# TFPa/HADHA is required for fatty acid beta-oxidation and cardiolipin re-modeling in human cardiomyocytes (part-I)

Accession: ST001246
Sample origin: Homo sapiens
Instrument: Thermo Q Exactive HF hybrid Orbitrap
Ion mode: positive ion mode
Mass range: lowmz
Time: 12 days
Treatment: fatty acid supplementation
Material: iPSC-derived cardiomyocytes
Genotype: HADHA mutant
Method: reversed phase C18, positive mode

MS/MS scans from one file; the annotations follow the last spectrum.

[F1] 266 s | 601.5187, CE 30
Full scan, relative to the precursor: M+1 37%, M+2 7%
top, >70%:
601.5182 [C39H69O4+ (precursor)]
high, 30-70%:
81.0699 [C6H9+] / 95.0856 [C7H11+]
mid, 10-30%:
83.0855 [C6H11+] / 93.0702 [C7H9+] / 109.1013 [C8H13+] / 121.1011 [C9H13+] / 135.1166 [C10H15+]
low, <10%:
71.0854 [C5H11+] / 79.0543 [C6H7+] / 91.0542 [C7H7+] / 97.1012 [C7H13+] / 105.0701 [C8H9+] / 107.0853 [C8H11+] / 111.1169 [C8H15+] / 119.0854 [C9H11+] / 123.1167 [C9H15+] / 133.1011 [C10H13+] / 137.1323 [C10H17+] / 149.1327 [C11H17+] / 263.2365 [C18H31O+] / 265.2518 [C18H33O+]
[F2] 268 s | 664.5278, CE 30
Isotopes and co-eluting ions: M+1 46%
top, >70%:
184.0733 [C5H15NO4P+]
low, <10%:
86.0964 [C5H12N+] / 104.1069 / 124.9998 / 664.5288 [C36H75NO7P+ (precursor)]
[F3] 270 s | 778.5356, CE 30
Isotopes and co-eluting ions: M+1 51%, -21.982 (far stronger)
top, >70%:
146.9816 [C2H5NaO4P+]
high, 30-70%:
86.0964 [C5H12N+] / 595.4689 / 719.4614 [C39H69NaO8P+ loss of C3H9N] / 778.5352 [C42H78NNaO8P+ (precursor)]
mid, 10-30%:
81.0699 [C6H9+] / 573.4872 [C37H65O4+]
low, <10%:
71.0730 / 79.0544 / 83.0854 [C6H11+] / 93.0698 / 95.0854 [C7H11+] / 107.0853 / 109.1012 / 121.1012 [C9H13+] / 123.1169 / 135.1165 / 137.1322 / 164.9922 / 184.0728 / 439.2213 / 465.2391
[F4] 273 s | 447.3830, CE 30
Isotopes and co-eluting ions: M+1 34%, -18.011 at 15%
top, >70%:
165.0910 [C10H13O2+]
high, 30-70%:
135.0803 [C9H11O+] / 429.3723 [C29H49O2+ loss of H2O]
mid, 10-30%:
163.0752 [C10H11O2+] / 447.3828 [C29H51O3+ (precursor)]
low, <10%:
71.0856 / 81.0697 / 83.0853 / 85.1010 / 97.1011 / 107.0856 [C8H11+] / 111.1169 / 139.0753 / 149.0235 / 149.0961 / 153.0905 / 163.1107 / 177.0913 / 181.0860 [C10H13O3+] / 191.1068 / 205.1220 [C13H17O2+] / 401.3793
[F5] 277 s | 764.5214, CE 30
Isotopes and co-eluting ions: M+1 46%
top, >70%:
184.0732 [C5H15NO4P+]
high, 30-70%:
623.5027 [C41H67O4+ loss of C2H8NO4P]
mid, 10-30%:
337.2733 [C21H37O3+]
low, <10%:
79.0543 [C6H7+] / 81.0699 [C6H9+] / 83.0854 / 86.0964 [C5H12N+] / 91.0542 [C7H7+] / 93.0698 [C7H9+] / 95.0854 [C7H11+] / 105.0698 / 107.0854 / 109.1011 / 119.0856 [C9H11+] / 121.1010 / 123.1168 / 124.9998 [C2H6O4P+] / 133.1011 / 135.1167 / 147.1168 / 203.1791 / 330.2789
[F6] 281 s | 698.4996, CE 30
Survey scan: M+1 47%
top, >70%:
119.0855 [C9H11+]
low, <10%:
83.0491 / 91.0543 / 111.0439 / 129.0547 / 133.0646 / 135.0804 / 413.3268 / 681.4724
[F7] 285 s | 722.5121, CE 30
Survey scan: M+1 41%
top, >70%:
361.2733 [C23H37O3+]
high, 30-70%:
362.2451 [C18H37NO4P+]
mid, 10-30%:
79.0543 [C6H7+] / 81.0699 [C6H9+] / 91.0542 [C7H7+] / 93.0699 [C7H9+] / 95.0855 [C7H11+] / 105.0699 [C8H9+] / 107.0854 [C8H11+] / 119.0855 [C9H11+] / 133.1010 [C10H13+] / 203.1792 [C15H23+] / 264.2682 [C18H34N+]
low, <10%:
83.0854 [C6H11+] / 109.1011 [C8H13+] / 117.0698 [C9H9+] / 121.1012 [C9H13+] / 129.0545 [C6H9O3+] / 131.0853 [C10H11+] / 147.1167 [C11H15+] / 269.2261 [C20H29+] / 581.4910
[F8] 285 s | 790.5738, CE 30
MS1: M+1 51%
top, >70%:
184.0732 [C5H15NO4P+]
mid, 10-30%:
86.0964 [C5H12N+]
low, <10%:
81.0698 / 91.0541 / 93.0698 / 95.0854 / 124.9998 [C2H6O4P+] / 363.2892 / 649.5184 / 790.5751 [C46H81NO7P+ (precursor)]
[F9] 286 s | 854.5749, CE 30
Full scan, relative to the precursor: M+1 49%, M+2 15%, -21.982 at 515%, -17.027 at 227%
top, >70%:
577.5184 [C37H69O4+]
mid, 10-30%:
95.0855 [C7H11+]
low, <10%:
71.0855 [C5H11+] / 81.0699 [C6H9+] / 83.0855 [C6H11+] / 85.1012 [C6H13+] / 86.0964 / 93.0698 / 97.1013 [C7H13+] / 109.1012 [C8H13+] / 121.1012 [C9H13+] / 123.1172 / 135.1168 / 137.1327 / 146.9818 / 184.0731 [C5H15NO4P+] / 239.2357 / 265.2524 [C18H33O+] / 339.2903 / 671.5004 [C38H72O7P+ loss of C5H13NO6] / 795.4970 / 854.5650 [C43H85NO13P+ (precursor)]
[F10] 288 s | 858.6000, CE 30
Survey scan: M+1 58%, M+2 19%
top, >70%:
184.0732 [C5H15NO4P+]
low, <10%:
86.0964 [C5H12N+] / 124.9998 [C2H6O4P+] / 858.5994 [C50H85NO8P+ (precursor)]
[F11] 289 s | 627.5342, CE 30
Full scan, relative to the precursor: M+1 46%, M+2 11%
top, >70%:
341.3048 [C21H41O3+] / 627.5342 [C41H71O4+ (precursor)]
mid, 10-30%:
71.0856 [C5H11+] / 79.0543 [C6H7+] / 81.0699 [C6H9+] / 85.1012 [C6H13+] / 91.0543 [C7H7+] / 93.0699 [C7H9+] / 95.0856 [C7H11+] / 105.0699 [C8H9+] / 109.1011 [C8H13+] / 119.0855 [C9H11+] / 133.1011 [C10H13+] / 203.1794 [C15H23+]
low, <10%:
83.0855 [C6H11+] / 97.1012 [C7H13+] / 107.0855 [C8H11+] / 117.0699 [C9H9+] / 121.1013 [C9H13+] / 123.1166 [C9H15+] / 131.0855 [C10H11+] / 267.2678 [C18H35O+]
[F12] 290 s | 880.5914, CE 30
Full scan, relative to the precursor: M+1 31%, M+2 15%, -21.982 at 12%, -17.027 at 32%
top, >70%:
603.5341 [C39H71O4+]
mid, 10-30%:
83.0855 [C6H11+] / 95.0855 [C7H11+]
low, <10%:
79.0539 / 81.0699 [C6H9+] / 93.0700 [C7H9+] / 97.1011 [C7H13+] / 107.0853 / 109.1012 [C8H13+] / 111.1163 / 121.1011 [C9H13+] / 123.1165 / 135.1169 [C10H15+] / 149.1321 / 247.2415 / 265.2516 [C18H33O+] / 304.2101 / 339.2896

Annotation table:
F1 (601.5187): Likely formula C39H70O5 ([M+H-H2O]+, ion C39H69O4+). Class: Glycerolipids.
F2 (664.5278): [M+H]+ of PC O-28:0, C36H74NO7P. (p = 0.99)
F3 (778.5356): Likely formula C42H78NO8P ([M+Na]+, ion C42H78NNaO8P+). Class: Glycerophospholipids. (p = 0.92)
F4 (447.3830): Ion formula C29H51O3+; adduct and structure open. Class: Prenol lipids.
F5 (764.5214): Ion formula C43H75NO8P+; adduct and structure open. Class: Glycerophospholipids. (p = 1.00)
F6 (698.4996): Ion formula probably C42H68NO7+.
F7 (722.5121): [M+H]+ of PE O-36:6, C41H72NO7P.
F8 (790.5738): Level 3: PC O-38:7 | C46H80NO7P | [M+H]+.
F9 (854.5749): [M+NH4]+ of PI 34:1, C43H81O13P. (p = 0.96)
F10 (858.6000): Likely formula C50H84NO8P ([M+H]+, ion C50H85NO8P+). Class: Glycerophospholipids. (p = 0.99)
F11 (627.5342): Ion formula C41H71O4+; adduct and structure open. Class: Glycerolipids.
F12 (880.5914): Level 3: PI 36:2 | C45H83O13P | [M+NH4]+. Only the total of carbons and double bonds is known.
